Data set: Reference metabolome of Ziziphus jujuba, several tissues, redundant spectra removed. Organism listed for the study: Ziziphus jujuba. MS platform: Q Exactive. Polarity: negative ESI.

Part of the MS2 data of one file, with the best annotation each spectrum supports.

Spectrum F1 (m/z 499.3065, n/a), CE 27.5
- 499.3065 (1.00) C30H43O6- (precursor);
- 437.3062 (0.07) C29H41O3- loss of CH2O3;
- 393.3169 (0.06) C28H41O-;
- 455.3165 (0.05) C29H43O4- loss of CO2;
- 453.2992 (0.01);
- 438.3090 (0.01);
- 60.9931 (0.01) CHO3-;
- 409.3113 (0.01) C28H41O2- loss of C2H2O4;
- 456.3205 (0.01);
- 59.0137 (0.01) C2H3O2-
Result: Ion formula C30H43O6-; adduct and structure open. Confidence 1.00.

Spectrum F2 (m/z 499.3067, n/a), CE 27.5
- 499.3065 (1.00) C30H43O6- (precursor);
- 455.3170 (0.15) C29H43O4- loss of CO2;
- 456.3200 (0.03);
- 393.3162 (0.02) C28H41O-;
- 453.3014 (0.02) C29H41O4- loss of CH2O2;
- 419.2954 (0.01) C29H39O2- loss of CH4O4;
- 391.3057 (0.01);
- 437.3065 (0.01) C29H41O3- loss of CH2O3;
- 454.3044 (0.01);
- 83.0504 (0.01)
Result: Ion formula C30H43O6-; adduct and structure open. Confidence 1.00.

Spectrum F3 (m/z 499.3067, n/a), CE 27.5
- 499.3062 (1.00) C30H43O6- (precursor);
- 243.1754 (0.13) C17H23O-;
- 261.1859 (0.11) C17H25O2-;
- 405.2796 (0.11) C28H37O2- loss of C2H6O4;
- 277.2173 (0.09) C18H29O2-;
- 59.0138 (0.08) C2H3O2-;
- 423.2907 (0.08) C28H39O3- loss of C2H4O3;
- 455.3168 (0.06) C29H43O4- loss of CO2;
- 123.0818 (0.04) C8H11O-;
- 71.0503 (0.03) C4H7O-
Result: Best ion formula, uncertain: C30H43O6-. Confidence 0.81.
